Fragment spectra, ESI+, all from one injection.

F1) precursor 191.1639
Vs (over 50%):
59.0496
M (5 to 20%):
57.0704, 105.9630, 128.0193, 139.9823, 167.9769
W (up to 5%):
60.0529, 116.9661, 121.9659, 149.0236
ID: C10H23O3+; most likely C10H22O3 as [M+H]+. No structure assigned. Likely class: Organooxygen compounds. (p = 0.99). Elutes at 3.5 min.
Structure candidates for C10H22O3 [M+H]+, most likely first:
  21% 1-(1-butoxypropan-2-yloxy)propan-2-ol, CCCCOCC(C)OCC(C)O
  5% 3-(3-butoxypropoxy)propan-1-ol, CCCCOCCCOCCCO (in silico)
  4% 2-(2-butoxypropoxy)propan-1-ol, CCCCOC(C)COC(C)CO
  70% other
Annotated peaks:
  m/z 57.0704 C4H9+
  m/z 59.0496 C3H7O+

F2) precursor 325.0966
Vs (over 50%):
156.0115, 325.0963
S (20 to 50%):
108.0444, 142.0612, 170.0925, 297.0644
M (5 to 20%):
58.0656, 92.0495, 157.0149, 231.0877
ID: C13H17N4O4S+; most likely C13H16N4O4S as [M+H]+. No structure assigned. Likely class: Benzene and substituted derivatives. (p = 0.99). Elutes at 3.5 min.
Structure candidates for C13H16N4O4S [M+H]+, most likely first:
  9% CCOc1nc(NS(=O)(=O)c2ccc(N)cc2)cc(OC)n1 (in silico)
  5% CCOc1cc(NS(=O)(=O)c2ccc(N)cc2)nc(OC)n1 (in silico)
  3% CCOc1cc(OC)nc(NS(=O)(=O)c2ccc(N)cc2)n1 (in silico)
  83% other
Annotated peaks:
  m/z 58.0656 C3H8N+
  m/z 92.0495 C6H6N+
  m/z 108.0444 C6H6NO+
  m/z 142.0612 C5H8N3O2+
  m/z 156.0115 C6H6NO2S+
  m/z 170.0925 C7H12N3O2+
  m/z 231.0877 C11H11N4O2+
  m/z 297.0644 C11H13N4O4S+
  m/z 325.0963 C13H17N4O4S+ (precursor)

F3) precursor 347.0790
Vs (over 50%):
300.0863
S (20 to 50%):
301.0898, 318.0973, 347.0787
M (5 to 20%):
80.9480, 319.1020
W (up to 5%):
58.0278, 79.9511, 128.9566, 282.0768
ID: C13H16N4NaO4S+; most likely C13H16N4O4S as [M+Na]+. No structure assigned. Likely class: Benzene and substituted derivatives. Another ion of the same compound would help confirm this. (p = 0.93). Elutes at 3.5 min.

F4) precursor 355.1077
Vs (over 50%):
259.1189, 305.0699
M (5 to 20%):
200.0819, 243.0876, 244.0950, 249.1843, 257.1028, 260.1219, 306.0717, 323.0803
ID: C14H19N4O5S+; most likely C14H18N4O5S as [M+H]+. No structure assigned. (p = 0.96). Elutes at 3.5 min.
Annotated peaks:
  m/z 200.0819 C11H10N3O+
  m/z 243.0876 C12H11N4O2+
  m/z 244.0950 C9H14N3O5+
  m/z 257.1028 C13H13N4O2+
  m/z 259.1189 C13H15N4O2+
  m/z 305.0699 C13H13N4O3S+
  m/z 323.0803 C13H15N4O4S+

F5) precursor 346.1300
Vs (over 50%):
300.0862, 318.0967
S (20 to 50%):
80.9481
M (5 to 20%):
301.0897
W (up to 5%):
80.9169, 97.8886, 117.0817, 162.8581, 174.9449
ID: C18H20NO6+; most likely C18H19NO6 as [M+H]+. No structure assigned. (p = 0.94). Elutes at 3.5 min.
Annotated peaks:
  m/z 300.0862 C16H14NO5+
  m/z 318.0967 C16H16NO6+

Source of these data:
MS platform: Q Exactive
Preparation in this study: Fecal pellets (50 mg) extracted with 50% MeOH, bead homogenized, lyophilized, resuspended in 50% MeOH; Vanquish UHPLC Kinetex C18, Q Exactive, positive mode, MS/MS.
Run type: standard
Material: sulfa drug standard mix (sulfamethazine, sulfamethizole, sulfachloropyridazine, amitriptyline, coumarin 314)
Data set: ONR RatStudy
